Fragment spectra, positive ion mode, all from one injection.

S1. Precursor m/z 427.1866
MZ:70.0654 | abundance:65 | assignment:C4H8N+
MZ:72.0811 | abundance:83 | assignment:C4H10N+
MZ:86.0965 | abundance:137 | assignment:C5H12N+
MZ:120.0807 | abundance:88 | assignment:C8H10N+
MZ:145.0284 | abundance:188 | assignment:C9H5O2+
MZ:163.0390 | abundance:220 | assignment:C9H7O3+
MZ:177.0546 | abundance:999 | assignment:C10H9O3+
MZ:178.0581 | abundance:113
MZ:251.1390 | abundance:158 | assignment:C13H19N2O3+ (C10H8O3 lost)
MZ:265.1542 | abundance:350 | assignment:C14H21N2O3+ (C9H6O3 lost)
Result: C23H27N2O6+; most likely C23H26N2O6 as [M+H]+. No structure assigned. Elutes at 176 s.
Structure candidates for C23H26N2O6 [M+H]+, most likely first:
COc1cc(C=CC(=O)NCCCCNC(=O)C=Cc2ccc(O)c(O)c2)ccc1O (in silico), p=0.20
other, p=0.80

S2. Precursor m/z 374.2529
MZ:60.0813 | abundance:241 | assignment:C3H10N+
MZ:71.0859 | abundance:127 | assignment:C5H11+
MZ:81.0702 | abundance:153 | assignment:C6H9+
MZ:84.0810 | abundance:175 | assignment:C5H10N+
MZ:85.0286 | abundance:731 | assignment:C4H5O2+
MZ:93.0699 | abundance:151 | assignment:C7H9+
MZ:99.0805 | abundance:136 | assignment:C6H11O+
MZ:135.1169 | abundance:127 | assignment:C10H15+
MZ:149.1326 | abundance:278 | assignment:C11H17+
MZ:374.2536 | abundance:999 | assignment:C19H36NO6+ precursor
Result: CAR 12:1;O2, C19H35NO6, [M+H]+; acylcarnitine by its class-specific fragments. Only the carbons, unsaturation and extra oxygens of the chain are known. Elutes at 163 s.

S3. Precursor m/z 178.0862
MZ:58.0656 | abundance:94 | assignment:C3H8N+ (C7H4O2 lost)
MZ:80.0497 | abundance:78 | assignment:C5H6N+ (C5H6O2 lost)
MZ:106.0652 | abundance:357 | assignment:C7H8N+ (C3H4O2 lost)
MZ:108.0444 | abundance:69 | assignment:C6H6NO+ (C4H6O lost)
MZ:119.0491 | abundance:215 | assignment:C8H7O+ (C2H5NO lost)
MZ:122.0964 | abundance:156 | assignment:C8H12N+ (C2O2 lost)
MZ:132.0808 | abundance:86 | assignment:C9H10N+ (CH2O2 lost)
MZ:150.0914 | abundance:999 | assignment:C9H12NO+ (CO lost)
MZ:151.0949 | abundance:107
MZ:178.0864 | abundance:559 | assignment:C10H12NO2+ precursor
Result: Composition C10H12NO2+; not identified further. Elutes at 162 s.

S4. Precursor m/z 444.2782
MZ:56.0500 | abundance:207 | assignment:C3H6N+
MZ:81.0700 | abundance:228 | assignment:C6H9+
MZ:93.0700 | abundance:174 | assignment:C7H9+
MZ:95.0855 | abundance:219 | assignment:C7H11+
MZ:102.0550 | abundance:471 | assignment:C4H8NO2+
MZ:104.0529 | abundance:565 | assignment:C4H10NS+
MZ:107.0855 | abundance:138 | assignment:C8H11+
MZ:121.1012 | abundance:147 | assignment:C9H13+
MZ:133.0318 | abundance:611 | assignment:C5H9O2S+
MZ:150.0584 | abundance:999 | assignment:C5H12NO2S+
Result: Level 3: related to FA 18:3 amide of methionine, with +H2O2 (+34.0055 Da). That gives C23H41NO5S ([M+H]+). Likely change: two hydroxyls across a double bond. The scaffold is a hypothesis. Elutes at 194 s.

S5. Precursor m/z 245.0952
MZ:58.9954 | abundance:71 | assignment:C2H3S+ (C8H14N2O3 lost)
MZ:84.0809 | abundance:87 | assignment:C5H10N+ (C5H7NO3S lost)
MZ:86.0966 | abundance:64 | assignment:C5H12N+ (C5H5NO3S lost)
MZ:86.9897 | abundance:63 | assignment:C3H3OS+ (C7H14N2O2 lost)
MZ:116.0164 | abundance:919 | assignment:C4H6NOS+ (C6H11NO2 lost)
MZ:142.0686 | abundance:287 | assignment:C7H12NS+ (C3H5NO3 lost)
MZ:144.0114 | abundance:389 | assignment:C5H6NO2S+ (C5H11NO lost)
MZ:162.0220 | abundance:663 | assignment:C5H8NO3S+ (C5H9N lost)
MZ:170.0601 | abundance:64
MZ:245.0953 | abundance:999 | assignment:C10H17N2O3S+ precursor
Result: C10H17N2O3S+; most likely C10H16N2O3S as [M+H]+. No structure assigned. Class: Carboxylic acids and derivatives. Elutes at 160 s.

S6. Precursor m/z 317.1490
MZ:136.0756 | abundance:235 | assignment:C8H10NO+ (C9H11NO3 lost)
MZ:148.0756 | abundance:769 | assignment:C9H10NO+ (C8H11NO3 lost)
MZ:166.0863 | abundance:834 | assignment:C9H12NO2+ (C8H9NO2 lost)
MZ:167.0899 | abundance:82
MZ:174.0914 | abundance:124 | assignment:C11H12NO+ (C6H9NO3 lost)
MZ:194.0811 | abundance:999 | assignment:C10H12NO3+ (C7H9NO lost)
MZ:195.0845 | abundance:109
MZ:229.1337 | abundance:88 | assignment:C14H17N2O+ (C3H4O3 lost)
MZ:271.1437 | abundance:206 | assignment:C16H19N2O2+ (CH2O2 lost)
MZ:299.1381 | abundance:152 | assignment:C17H19N2O3+ (H2O lost)
Result: C17H21N2O4+; most likely C17H20N2O4 as [M+H]+. No structure assigned. Elutes at 181 s.
Structure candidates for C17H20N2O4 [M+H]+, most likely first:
Cc1c(C=O)[nH]c(Cc2[nH]c(C=O)c(C)c2CCC(=O)O)c1C (in silico), p=0.13
Cc1c(C=O)[nH]c(Cc2[nH]c(C=O)c(CCC(=O)O)c2C)c1C (in silico), p=0.03
other, p=0.84

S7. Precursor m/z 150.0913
MZ:68.0498 | abundance:12 | assignment:C4H6N+ (C5H6O lost)
MZ:79.0544 | abundance:10
MZ:80.0496 | abundance:59 | assignment:C5H6N+ (C4H6O lost)
MZ:82.0653 | abundance:11 | assignment:C5H8N+ (C4H4O lost)
MZ:83.0493 | abundance:25 | assignment:C5H7O+ (C4H5N lost)
MZ:106.0651 | abundance:266 | assignment:C7H8N+ (C2H4O lost)
MZ:107.0683 | abundance:21
MZ:122.0964 | abundance:92 | assignment:C8H12N+ (CO lost)
MZ:132.0807 | abundance:35 | assignment:C9H10N+ (H2O lost)
MZ:150.0914 | abundance:999 | assignment:C9H12NO+ precursor
Result: Composition C9H12NO+; not identified further. Elutes at 163 s.

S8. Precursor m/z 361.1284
MZ:123.0441 | abundance:103 | assignment:C7H7O2+
MZ:203.0700 | abundance:70 | assignment:C12H11O3+ (C7H10O4 lost)
MZ:239.0702 | abundance:242 | assignment:C15H11O3+ (C4H10O4 lost)
MZ:253.0856 | abundance:119 | assignment:C16H13O3+ (C3H8O4 lost)
MZ:271.0962 | abundance:999 | assignment:C16H15O4+ (C3H6O3 lost)
MZ:272.0997 | abundance:191
MZ:295.0960 | abundance:187 | assignment:C18H15O4+ (CH6O3 lost)
MZ:313.1065 | abundance:607 | assignment:C18H17O5+ (CH4O2 lost)
MZ:314.1098 | abundance:136
MZ:331.1173 | abundance:73 | assignment:C18H19O6+ (CH2O lost)
Result: Composition C19H21O7+; not identified further. Another ion of the same compound would help confirm this. Elutes at 164 s.

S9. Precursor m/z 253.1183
MZ:72.0811 | abundance:168 | assignment:C4H10N+ (C8H7NO4 lost)
MZ:114.0914 | abundance:225 | assignment:C6H12NO+ (C6H5NO3 lost)
MZ:120.0808 | abundance:82 | assignment:C8H10N+ (C4H7NO4 lost)
MZ:122.0964 | abundance:309 | assignment:C8H12N+ (C4H5NO4 lost)
MZ:139.1230 | abundance:174 | assignment:C8H15N2+ (C4H2O4 lost)
MZ:148.0757 | abundance:117 | assignment:C9H10NO+ (C3H7NO3 lost)
MZ:165.1023 | abundance:296 | assignment:C9H13N2O+ (C3H4O3 lost)
MZ:181.1335 | abundance:596 | assignment:C10H17N2O+ (C2O3 lost)
MZ:193.0972 | abundance:999 | assignment:C10H13N2O2+ (C2H4O2 lost)
MZ:194.1002 | abundance:119
Result: C12H17N2O4+; most likely C12H16N2O4 as [M+H]+. No structure assigned. Elutes at 149 s.
Structure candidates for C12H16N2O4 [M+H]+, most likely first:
CC(=O)NCCCCn1c(C=O)ccc1C(=O)O (in silico), p=0.22
other, p=0.78

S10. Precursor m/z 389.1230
MZ:137.0596 | abundance:238 | assignment:C8H9O2+
MZ:161.0597 | abundance:682 | assignment:C10H9O2+
MZ:203.0701 | abundance:379 | assignment:C12H11O3+ (C8H10O5 lost)
MZ:225.0912 | abundance:179 | assignment:C15H13O2+ (C5H8O6 lost)
MZ:247.0598 | abundance:225 | assignment:C13H11O5+ (C7H10O3 lost)
MZ:253.0856 | abundance:471 | assignment:C16H13O3+ (C4H8O5 lost)
MZ:267.1012 | abundance:179 | assignment:C17H15O3+ (C3H6O5 lost)
MZ:285.1115 | abundance:999 | assignment:C17H17O4+ (C3H4O4 lost)
MZ:286.1150 | abundance:202
MZ:327.1222 | abundance:573 | assignment:C19H19O5+ (CH2O3 lost)
Result: C20H21O8+; most likely C20H20O8 as [M+H]+. No structure assigned. Elutes at 190 s.
Structure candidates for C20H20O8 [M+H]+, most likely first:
COc1cc(C2OC(O)C3C(c4ccc(O)c(OC)c4)OC(=O)C23)ccc1O, p=0.04
COc1cc(C2C(C(=O)O)C(c3ccc(O)c(OC)c3)C2C(=O)O)ccc1O, p=0.03
COc1cc(C2c3cc(O)c(OC)cc3C(CC(=O)O)C2C(=O)O)ccc1O, p=0.03
COc1cc(C2Oc3c(OC)cc(CCC(=O)O)cc3C2C(=O)O)ccc1O (in silico), p=0.03
other, p=0.87

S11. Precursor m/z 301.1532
MZ:100.0757 | abundance:52 | assignment:C5H10NO+
MZ:120.0808 | abundance:73 | assignment:C8H10N+ (C9H11NO3 lost)
MZ:122.0600 | abundance:308 | assignment:C7H8NO+ (C10H13NO2 lost)
MZ:180.1019 | abundance:999 | assignment:C10H14NO2+ (C7H7NO lost)
MZ:181.1055 | abundance:97
MZ:255.1122 | abundance:60 | assignment:C15H15N2O2+ (C2H6O lost)
MZ:266.0801 | abundance:52
MZ:267.0650 | abundance:130
MZ:283.0598 | abundance:51
MZ:301.1534 | abundance:151 | assignment:C17H21N2O3+ precursor
Result: Composition C17H21N2O3+; not identified further. Elutes at 179 s.

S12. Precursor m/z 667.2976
MZ:166.0864 | abundance:159 | assignment:C9H12NO2+
MZ:309.1228 | abundance:133 | assignment:C18H17N2O3+
MZ:311.1382 | abundance:181 | assignment:C18H19N2O3+
MZ:337.1181 | abundance:999 | assignment:C19H17N2O4+
MZ:338.1241 | abundance:454
MZ:339.1325 | abundance:154 | assignment:C19H19N2O4+
MZ:369.1447 | abundance:196 | assignment:C20H21N2O5+
MZ:452.2179 | abundance:184 | assignment:C25H30N3O5+
MZ:478.1971 | abundance:215 | assignment:C26H28N3O6+ (C8H15NO4 lost)
MZ:510.2237 | abundance:199 | assignment:C27H32N3O7+ (C7H11NO3 lost)
Result: C34H43N4O10+; most likely C34H42N4O10 as [M+H]+. No structure assigned. Elutes at 164 s.
Structure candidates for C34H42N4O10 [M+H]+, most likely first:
COC(=O)C1C(=O)c2c([nH]c(CC3NC(=O)C(C)=C3CCO)c2C)C1c1[nH]c(CC2NC(=O)C(C(O)CO)=C2C)c(C)c1CCC(=O)O (in silico), p=0.16
other, p=0.84

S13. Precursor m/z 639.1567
MZ:70.0654 | abundance:32
MZ:86.0965 | abundance:37
MZ:91.0543 | abundance:49 | assignment:C7H7+
MZ:119.0492 | abundance:150 | assignment:C8H7O+
MZ:147.0441 | abundance:180 | assignment:C9H7O2+
MZ:175.0390 | abundance:616 | assignment:C10H7O3+
MZ:176.0423 | abundance:61
MZ:181.0495 | abundance:179 | assignment:C9H9O4+
MZ:207.0653 | abundance:999 | assignment:C11H11O4+
MZ:208.0685 | abundance:110
Result: Composition C28H31O17+; not identified further. Elutes at 159 s.

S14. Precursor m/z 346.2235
MZ:60.0812 | abundance:158 | assignment:C3H10N+
MZ:85.0285 | abundance:999 | assignment:C4H5O2+
MZ:139.1117 | abundance:243 | assignment:C9H15O+
MZ:241.1435 | abundance:597 | assignment:C13H21O4+ (C4H11NO2 lost)
MZ:242.1467 | abundance:93
MZ:253.0856 | abundance:66
MZ:285.1113 | abundance:174
MZ:287.1479 | abundance:71 | assignment:C14H23O6+ (C3H9N lost)
MZ:327.1255 | abundance:73
MZ:346.2224 | abundance:808 | assignment:C17H32NO6+ precursor
Result: Fragments are those of a acylcarnitine. Mass fits CAR 10:1;O2, C17H31NO6, as [M+H]+. Elutes at 152 s.

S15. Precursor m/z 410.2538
MZ:60.0812 | abundance:208 | assignment:C3H10N+
MZ:85.0285 | abundance:999 | assignment:C4H5O2+
MZ:123.0440 | abundance:336 | assignment:C7H7O2+
MZ:144.1019 | abundance:50 | assignment:C7H14NO2+
MZ:149.0598 | abundance:106 | assignment:C9H9O2+
MZ:163.0754 | abundance:121 | assignment:C10H11O2+
MZ:249.1483 | abundance:371 | assignment:C15H21O3+ (C7H15NO3 lost)
MZ:250.1516 | abundance:52
MZ:351.1801 | abundance:85 | assignment:C19H27O6+ (C3H9N lost)
MZ:410.2538 | abundance:645 | assignment:C22H36NO6+ precursor
Result: [M+H]+ of CAR 15:4;O2, C22H35NO6 (rule-based lipid annotation). Only the carbons, unsaturation and extra oxygens of the chain are known. Elutes at 192 s.

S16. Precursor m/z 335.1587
MZ:229.1336 | abundance:89 | assignment:C14H17N2O+ (C3H6O4 lost)
MZ:243.1126 | abundance:151 | assignment:C14H15N2O2+ (C3H8O3 lost)
MZ:244.1155 | abundance:27
MZ:257.1282 | abundance:999 | assignment:C15H17N2O2+ (C2H6O3 lost)
MZ:258.1315 | abundance:181
MZ:259.1437 | abundance:49 | assignment:C15H19N2O2+ (C2H4O3 lost)
MZ:285.1228 | abundance:669 | assignment:C16H17N2O3+ (CH6O2 lost)
MZ:286.1259 | abundance:137
MZ:303.1331 | abundance:593 | assignment:C16H19N2O4+ (CH4O lost)
MZ:304.1364 | abundance:134
Result: C17H23N2O5+; most likely C17H22N2O5 as [M+H]+. No structure assigned. Elutes at 181 s.

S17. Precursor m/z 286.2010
MZ:60.0813 | abundance:103 | assignment:C3H10N+
MZ:70.0655 | abundance:112 | assignment:C4H8N+
MZ:85.0286 | abundance:999 | assignment:C4H5O2+
MZ:97.1012 | abundance:64 | assignment:C7H13+ (C8H15NO4 lost)
MZ:107.0856 | abundance:49 | assignment:C8H11+ (C7H17NO4 lost)
MZ:147.0441 | abundance:291 | assignment:C9H7O2+ (C6H21NO2 lost)
MZ:167.0340 | abundance:398
MZ:227.1282 | abundance:122 | assignment:C12H19O4+ (C3H9N lost)
MZ:268.2268 | abundance:49
MZ:286.2014 | abundance:404 | assignment:C15H28NO4+ precursor
Result: Fragments are those of a acylcarnitine. Mass fits CAR 8:1, C15H27NO4, as [M+H]+. Elutes at 173 s.

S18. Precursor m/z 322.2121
MZ:72.0811 | abundance:588 | assignment:C4H10N+
MZ:120.0808 | abundance:283 | assignment:C8H10N+
MZ:145.0283 | abundance:125 | assignment:C9H5O2+ (C8H23N3O lost)
MZ:177.0546 | abundance:731 | assignment:C10H9O3+ (C7H19N3 lost)
MZ:234.1124 | abundance:999 | assignment:C13H16NO3+ (C4H12N2 lost)
MZ:235.1160 | abundance:139
MZ:251.1392 | abundance:127 | assignment:C13H19N2O3+ (C4H9N lost)
MZ:258.0757 | abundance:118
MZ:305.1855 | abundance:269 | assignment:C17H25N2O3+ (NH3 lost)
MZ:322.2115 | abundance:596 | assignment:C17H28N3O3+ precursor
Result: Composition C17H28N3O3+; not identified further. Elutes at 152 s.

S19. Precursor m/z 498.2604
MZ:72.0811 | abundance:168
MZ:145.0284 | abundance:233 | assignment:C9H5O2+
MZ:177.0547 | abundance:999 | assignment:C10H9O3+ feruloyl acylium
MZ:178.0581 | abundance:92
MZ:234.1125 | abundance:551 | assignment:C13H16NO3+ from *CCCNC(=O)C=Cc1ccc(O)c(OC)c1
MZ:235.1158 | abundance:76
MZ:305.1837 | abundance:104
MZ:322.2122 | abundance:423 | assignment:C17H28N3O3+ (C10H8O3 lost)
MZ:323.2157 | abundance:81
MZ:498.2603 | abundance:243 | assignment:C27H36N3O6+ precursor
Result: Di-feruloyl-spermidine, C27H35N3O6, [M+H]+, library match (level 2). SMILES COc1cc(C=CC(=O)NCCCCNCCCNC(=O)C=Cc2ccc(O)c(OC)c2)ccc1O Isomers are not excluded. Elutes at 155 s.

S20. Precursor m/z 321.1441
MZ:81.0702 | abundance:259 | assignment:C6H9+
MZ:84.0809 | abundance:349 | assignment:C5H10N+
MZ:86.0965 | abundance:998 | assignment:C5H12N+
MZ:146.0601 | abundance:576 | assignment:C9H8NO+ (C7H13NO4 lost)
MZ:162.0550 | abundance:999 | assignment:C9H8NO2+ (C7H13NO3 lost)
MZ:190.0497 | abundance:250 | assignment:C10H8NO3+ (C6H13NO2 lost)
MZ:243.1129 | abundance:229 | assignment:C14H15N2O2+ (C2H6O3 lost)
MZ:258.1119 | abundance:383 | assignment:C15H16NO3+ (CH5NO2 lost)
MZ:275.1389 | abundance:615 | assignment:C15H19N2O3+ (CH2O2 lost)
MZ:285.1230 | abundance:966 | assignment:C16H17N2O3+ (2 H2O lost)
Result: C16H21N2O5+; most likely C16H20N2O5 as [M+H]+. No structure assigned. Elutes at 162 s.

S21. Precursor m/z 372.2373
MZ:60.0812 | abundance:240 | assignment:C3H10N+
MZ:81.0700 | abundance:155 | assignment:C6H9+
MZ:85.0285 | abundance:970 | assignment:C4H5O2+
MZ:147.1168 | abundance:322 | assignment:C11H15+
MZ:165.1275 | abundance:197 | assignment:C11H17O+
MZ:193.1223 | abundance:150 | assignment:C12H17O2+ (C7H17NO4 lost)
MZ:267.1585 | abundance:172 | assignment:C15H23O4+ (C4H11NO2 lost)
MZ:313.1064 | abundance:361
MZ:355.1176 | abundance:468
MZ:372.2391 | abundance:999 | assignment:C19H34NO6+ precursor
Result: acylcarnitine; CAR 12:2;O2; C19H33NO6; [M+H]+. Elutes at 185 s.

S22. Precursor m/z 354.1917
MZ:86.0965 | abundance:811 | assignment:C5H12N+
MZ:117.0698 | abundance:194 | assignment:C9H9+
MZ:128.1069 | abundance:162 | assignment:C7H14NO+
MZ:135.0804 | abundance:272 | assignment:C9H11O+
MZ:163.0753 | abundance:239 | assignment:C10H11O2+ (C8H17NO4 lost)
MZ:181.0859 | abundance:193 | assignment:C10H13O3+ (C8H15NO3 lost)
MZ:205.0859 | abundance:999 | assignment:C12H13O3+ (C6H15NO3 lost)
MZ:206.0893 | abundance:156
MZ:290.1745 | abundance:580 | assignment:C17H24NO3+ (CH2O2 + H2O lost)
MZ:308.1847 | abundance:297 | assignment:C17H26NO4+ (CH2O2 lost)
Result: C18H28NO6+; most likely C18H27NO6 as [M+H]+. No structure assigned. Elutes at 179 s.
Structure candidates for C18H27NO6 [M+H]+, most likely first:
CCC(C)C(NC(=O)CC1CCC(=O)C1CC=CCC(=O)O)C(=O)O, p=0.48
other, p=0.52

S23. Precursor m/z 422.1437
MZ:223.0599 | abundance:214 | assignment:C11H11O5+ (C9H13NO4 lost)
MZ:283.0960 | abundance:999 | assignment:C17H15O4+ (C3H9NO5 lost)
MZ:284.0996 | abundance:196
MZ:297.1116 | abundance:213 | assignment:C18H17O4+ (C2H7NO5 lost)
MZ:315.1225 | abundance:58 | assignment:C18H19O5+ (C2H5NO4 lost)
MZ:325.1068 | abundance:530 | assignment:C19H17O5+ (CH7NO4 lost)
MZ:326.1099 | abundance:112
MZ:331.1175 | abundance:72 | assignment:C18H19O6+ (C2H5NO3 lost)
MZ:343.1178 | abundance:326 | assignment:C19H19O6+ (CH5NO3 lost)
MZ:344.1206 | abundance:66
Result: C20H24NO9+; most likely C20H20O9 as [M+NH4]+. No structure assigned. Elutes at 167 s.

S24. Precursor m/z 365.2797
MZ:84.0809 | abundance:80 | assignment:C5H10N+
MZ:130.0862 | abundance:168 | assignment:C6H12NO2+
MZ:147.1127 | abundance:400 | assignment:C6H15N2O2+
MZ:148.0755 | abundance:48 | assignment:C9H10NO+
MZ:166.0863 | abundance:65 | assignment:C9H12NO2+ (C12H25NO lost)
MZ:194.0811 | abundance:28
MZ:203.1432 | abundance:28
MZ:219.1744 | abundance:999 | assignment:C15H23O+ (C6H14N2O2 lost)
MZ:220.1778 | abundance:171
MZ:365.2819 | abundance:44 | assignment:C21H37N2O3+ precursor
Result: C21H37N2O3+; most likely C21H36N2O3 as [M+H]+. No structure assigned. Elutes at 185 s.
Structure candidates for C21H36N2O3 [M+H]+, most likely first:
CC(C)(C)c1cc(CNCCCCC(N)C(=O)O)cc(C(C)(C)C)c1O (in silico), p=0.20
other, p=0.80

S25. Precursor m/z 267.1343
MZ:122.0964 | abundance:232 | assignment:C8H12N+ (C5H7NO4 lost)
MZ:136.1121 | abundance:391 | assignment:C9H14N+ (C4H5NO4 lost)
MZ:139.1229 | abundance:246 | assignment:C8H15N2+ (C5H4O4 lost)
MZ:153.1387 | abundance:246 | assignment:C9H17N2+ (C4H2O4 lost)
MZ:162.0914 | abundance:248 | assignment:C10H12NO+ (C3H7NO3 lost)
MZ:189.1024 | abundance:274 | assignment:C11H13N2O+ (C2H6O3 lost)
MZ:193.0983 | abundance:626 | assignment:C10H13N2O2+ (C3H6O2 lost)
MZ:195.1491 | abundance:999 | assignment:C11H19N2O+ (C2O3 lost)
MZ:207.1131 | abundance:541 | assignment:C11H15N2O2+ (C2H4O2 lost)
MZ:245.0695 | abundance:470
Result: C13H19N2O4+; most likely C13H18N2O4 as [M+H]+. No structure assigned. Elutes at 165 s.
Structure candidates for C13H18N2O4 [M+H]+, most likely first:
CC(=O)NCCCCCn1c(C=O)ccc1C(=O)O (in silico), p=0.13
CC(=O)NCCCCC1=C(C(=O)O)N2C(=O)CC2C1, p=0.04
CC(=O)NCCCCCn1cccc1C(=O)C(=O)O (in silico), p=0.03
other, p=0.80

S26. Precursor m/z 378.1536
MZ:81.0701 | abundance:219 | assignment:C6H9+
MZ:95.0492 | abundance:245 | assignment:C6H7O+
MZ:95.0856 | abundance:206 | assignment:C7H11+
MZ:109.0648 | abundance:160 | assignment:C7H9O+
MZ:271.0962 | abundance:999 | assignment:C16H15O4+ (C3H9NO3 lost)
MZ:272.0999 | abundance:177
MZ:295.0959 | abundance:160 | assignment:C18H15O4+ (CH9NO3 lost)
MZ:313.1064 | abundance:772 | assignment:C18H17O5+ (CH7NO2 lost)
MZ:314.1094 | abundance:159
MZ:331.1174 | abundance:368 | assignment:C18H19O6+ (CH5NO lost)
Result: C19H24NO7+; most likely C19H20O7 as [M+NH4]+. No structure assigned. Elutes at 165 s.

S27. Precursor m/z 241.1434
MZ:69.0338 | abundance:368 | assignment:C4H5O+ (C9H16O3 lost)
MZ:69.0702 | abundance:314 | assignment:C5H9+ (C8H12O4 lost)
MZ:93.0699 | abundance:299 | assignment:C7H9+ (C6H12O4 lost)
MZ:95.0855 | abundance:289 | assignment:C7H11+ (C6H10O4 lost)
MZ:111.0805 | abundance:482 | assignment:C7H11O+ (C6H10O3 lost)
MZ:129.0546 | abundance:387 | assignment:C6H9O3+ (C7H12O lost)
MZ:129.0910 | abundance:434 | assignment:C7H13O2+ (C6H8O2 lost)
MZ:157.0860 | abundance:412 | assignment:C8H13O3+ (C5H8O lost)
MZ:195.1379 | abundance:384 | assignment:C12H19O2+ (CH2O2 lost)
MZ:241.1435 | abundance:999 | assignment:C13H21O4+ precursor
Result: Composition C13H21O4+; not identified further. Elutes at 158 s.

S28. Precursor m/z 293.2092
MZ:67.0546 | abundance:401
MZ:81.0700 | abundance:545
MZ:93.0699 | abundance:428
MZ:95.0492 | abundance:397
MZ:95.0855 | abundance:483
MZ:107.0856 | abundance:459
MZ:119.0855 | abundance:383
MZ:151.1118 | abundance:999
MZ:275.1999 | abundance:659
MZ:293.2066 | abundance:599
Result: No annotation. Elutes at 189 s.

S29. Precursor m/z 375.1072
MZ:149.0598 | abundance:295 | assignment:C9H9O2+
MZ:161.0597 | abundance:457 | assignment:C10H9O2+
MZ:203.0701 | abundance:392 | assignment:C12H11O3+ (C7H8O5 lost)
MZ:239.0702 | abundance:371 | assignment:C15H11O3+ (C4H8O5 lost)
MZ:253.0858 | abundance:249 | assignment:C16H13O3+ (C3H6O5 lost)
MZ:271.0961 | abundance:999 | assignment:C16H15O4+ (C3H4O4 lost)
MZ:297.0750 | abundance:637 | assignment:C17H13O5+ (C2H6O3 lost)
MZ:311.0907 | abundance:395 | assignment:C18H15O5+ (CH2O2 + H2O lost)
MZ:313.1063 | abundance:557 | assignment:C18H17O5+ (CH2O3 lost)
MZ:357.0969 | abundance:914 | assignment:C19H17O7+ (H2O lost)
Result: C19H19O8+; most likely C19H18O8 as [M+H]+. No structure assigned. Elutes at 170 s.

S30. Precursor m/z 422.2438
MZ:72.0811 | abundance:368 | assignment:C4H10N+
MZ:84.0810 | abundance:174 | assignment:C5H10N+
MZ:95.0492 | abundance:204 | assignment:C6H7O+
MZ:131.0491 | abundance:251 | assignment:C9H7O+
MZ:147.0440 | abundance:724 | assignment:C9H7O2+
MZ:188.1070 | abundance:999 | assignment:C12H14NO+
MZ:259.1804 | abundance:189 | assignment:C16H23N2O+ (C9H9NO2 lost)
MZ:276.2064 | abundance:533 | assignment:C16H26N3O+ (C9H6O2 lost)
MZ:292.2263 | abundance:125
MZ:422.2456 | abundance:463 | assignment:C25H32N3O3+ precursor
Result: C25H32N3O3+; most likely C25H31N3O3 as [M+H]+. No structure assigned. Elutes at 177 s.

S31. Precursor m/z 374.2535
MZ:60.0812 | abundance:233 | assignment:C3H10N+
MZ:81.0700 | abundance:69 | assignment:C6H9+
MZ:85.0285 | abundance:999 | assignment:C4H5O2+
MZ:149.1325 | abundance:225 | assignment:C11H17+
MZ:167.1431 | abundance:155 | assignment:C11H19O+
MZ:231.1590 | abundance:448 | assignment:C12H23O4+ (C7H13NO2 lost)
MZ:232.1624 | abundance:66
MZ:297.1687 | abundance:64 | assignment:C16H25O5+ (C3H11NO lost)
MZ:315.1796 | abundance:75 | assignment:C16H27O6+ (C3H9N lost)
MZ:374.2538 | abundance:924 | assignment:C19H36NO6+ precursor
Result: acylcarnitine; CAR 12:1;O2; C19H35NO6; [M+H]+. Only the carbons, unsaturation and extra oxygens of the chain are known. Elutes at 194 s.

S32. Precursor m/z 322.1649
MZ:81.0701 | abundance:107 | assignment:C6H9+
MZ:95.0858 | abundance:88 | assignment:C7H11+
MZ:109.0649 | abundance:87 | assignment:C7H9O+
MZ:147.0441 | abundance:112 | assignment:C9H7O2+ (C8H17NO3 lost)
MZ:151.0754 | abundance:999 | assignment:C9H11O2+ (C8H13NO3 lost)
MZ:152.0788 | abundance:90
MZ:172.0969 | abundance:109 | assignment:C8H14NO3+ (C9H10O2 lost)
MZ:184.0970 | abundance:89 | assignment:C9H14NO3+ (C8H10O2 lost)
MZ:229.1225 | abundance:117 | assignment:C15H17O2+ (C2H7NO3 lost)
MZ:247.1328 | abundance:318 | assignment:C15H19O3+ (C2H5NO2 lost)
Result: C17H24NO5+; most likely C17H23NO5 as [M+H]+. No structure assigned. Class: Carboxylic acids and derivatives. Elutes at 189 s.
Structure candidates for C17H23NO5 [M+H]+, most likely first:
Cc1c(O)cc2c(c1C)OC(C)(CCC(=O)NCC(=O)O)CC2 (in silico), p=0.22
other, p=0.78

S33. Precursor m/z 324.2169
MZ:86.0965 | abundance:999 | assignment:C5H12N+
MZ:91.0543 | abundance:256 | assignment:C7H7+
MZ:105.0699 | abundance:292 | assignment:C8H9+
MZ:131.0855 | abundance:274 | assignment:C10H11+ (C8H19NO4 lost)
MZ:132.1019 | abundance:659 | assignment:C6H14NO2+ (C12H16O2 lost)
MZ:133.1011 | abundance:869 | assignment:C10H13+ (C8H17NO4 lost)
MZ:147.1168 | abundance:385 | assignment:C11H15+ (C7H15NO4 lost)
MZ:151.1118 | abundance:311 | assignment:C10H15O+ (C8H15NO3 lost)
MZ:175.1118 | abundance:317 | assignment:C12H15O+ (C6H15NO3 lost)
MZ:193.1223 | abundance:251 | assignment:C12H17O2+ (C6H13NO2 lost)
Result: Composition C18H30NO4+; not identified further. Elutes at 168 s.

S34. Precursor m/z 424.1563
MZ:70.0654 | abundance:171
MZ:84.0809 | abundance:143
MZ:86.0965 | abundance:199
MZ:116.0706 | abundance:159
MZ:149.0598 | abundance:513 | assignment:C9H9O2+
MZ:161.0598 | abundance:819 | assignment:C10H9O2+
MZ:195.0652 | abundance:441 | assignment:C10H11O4+
MZ:203.0701 | abundance:999 | assignment:C12H11O3+
MZ:221.0806 | abundance:208 | assignment:C12H13O4+
MZ:371.1127 | abundance:285 | assignment:C20H19O7+ (2 H2O + NH3 lost)
Result: C20H26NO9+; most likely C20H22O9 as [M+NH4]+. No structure assigned. Elutes at 157 s.
Structure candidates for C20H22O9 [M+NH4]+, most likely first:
COc1cc(C(O)C(Oc2ccc(CCC(=O)O)cc2OC)C(=O)O)ccc1O (in silico), p=0.15
COC(=O)C(c1ccc(O)c(OC)c1)C(CO)Oc1ccc(C(=O)O)cc1OC, p=0.03
other, p=0.82

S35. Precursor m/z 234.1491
MZ:57.0703 | abundance:57 | assignment:C4H9+ (C10H11NO2 lost)
MZ:59.0496 | abundance:66 | assignment:C3H7O+ (C11H13NO lost)
MZ:104.0527 | abundance:79
MZ:148.0757 | abundance:181 | assignment:C9H10NO+ (C5H10O lost)
MZ:150.0583 | abundance:130
MZ:176.1068 | abundance:168 | assignment:C11H14NO+ (C3H6O lost)
MZ:192.1384 | abundance:224 | assignment:C12H18NO+ (C2H2O lost)
MZ:216.1384 | abundance:226 | assignment:C14H18NO+ (H2O lost)
MZ:217.1589 | abundance:78
MZ:234.1487 | abundance:999 | assignment:C14H20NO2+ precursor
Result: Composition C14H20NO2+; not identified further. Elutes at 167 s.

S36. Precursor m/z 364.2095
MZ:81.0700 | abundance:76 | assignment:C6H9+
MZ:84.0809 | abundance:46 | assignment:C5H10N+
MZ:86.0965 | abundance:40 | assignment:C5H12N+
MZ:99.0805 | abundance:55 | assignment:C6H11O+
MZ:233.1146 | abundance:57 | assignment:C12H18NaO3+ (C6H13NO2 lost)
MZ:251.1251 | abundance:142 | assignment:C12H20NaO4+ (C6H11NO lost)
MZ:291.1949 | abundance:54
MZ:346.1994 | abundance:261 | assignment:C18H29NNaO4+ (H2O lost)
MZ:347.2050 | abundance:47
MZ:364.2100 | abundance:999 | assignment:C18H31NNaO5+ precursor
Result: C18H31NNaO5+; most likely C18H31NO5 as [M+Na]+. No structure assigned. Elutes at 169 s.

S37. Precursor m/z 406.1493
MZ:137.0597 | abundance:177 | assignment:C8H9O2+
MZ:161.0597 | abundance:460 | assignment:C10H9O2+
MZ:203.0701 | abundance:403 | assignment:C12H11O3+
MZ:247.0599 | abundance:238 | assignment:C13H11O5+ (C7H13NO3 lost)
MZ:253.0856 | abundance:287 | assignment:C16H13O3+ (C4H11NO5 lost)
MZ:285.1116 | abundance:999 | assignment:C17H17O4+ (C3H7NO4 lost)
MZ:286.1149 | abundance:199
MZ:327.1222 | abundance:938 | assignment:C19H19O5+ (CH5NO3 lost)
MZ:328.1257 | abundance:212
MZ:345.1334 | abundance:302 | assignment:C19H21O6+ (CH3NO2 lost)
Result: C20H24NO8+; most likely C20H20O8 as [M+NH4]+. No structure assigned. Elutes at 190 s.
Structure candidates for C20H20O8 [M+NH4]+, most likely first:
COc1cc(C2Oc3c(OC)cc(CCC(=O)O)cc3C2C(=O)O)ccc1O (in silico), p=0.12
COc1cc(C2OC(O)C3C(c4ccc(O)c(OC)c4)OC(=O)C23)ccc1O, p=0.04
COc1cc(C2c3cc(O)c(OC)cc3C(CC(=O)O)C2C(=O)O)ccc1O, p=0.04
other, p=0.80

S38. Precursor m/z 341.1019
MZ:234.0669 | abundance:78
MZ:237.0909 | abundance:327 | assignment:C16H13O2+ (C3H4O4 lost)
MZ:250.0622 | abundance:86
MZ:265.0856 | abundance:999 | assignment:C17H13O3+ (C2H4O3 lost)
MZ:266.0892 | abundance:210
MZ:291.0647 | abundance:169 | assignment:C18H11O4+ (CH6O2 lost)
MZ:297.1114 | abundance:384 | assignment:C18H17O4+ (CO2 lost)
MZ:298.1146 | abundance:85
MZ:323.0912 | abundance:306 | assignment:C19H15O5+ (H2O lost)
MZ:324.0941 | abundance:82
Result: C19H17O6+; most likely C19H16O6 as [M+H]+. No structure assigned. Elutes at 155 s.

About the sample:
Species: Mus musculus
Mass spectrometer: Q Exactive
Study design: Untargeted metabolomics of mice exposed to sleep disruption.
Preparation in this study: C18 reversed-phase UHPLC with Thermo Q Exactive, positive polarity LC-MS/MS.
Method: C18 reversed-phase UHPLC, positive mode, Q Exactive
Treatment: sleep disruption (group not specified)
Strain: C57BL/6N
Project: ONR MouseStudy
Tags: Sleep disruption
Accession: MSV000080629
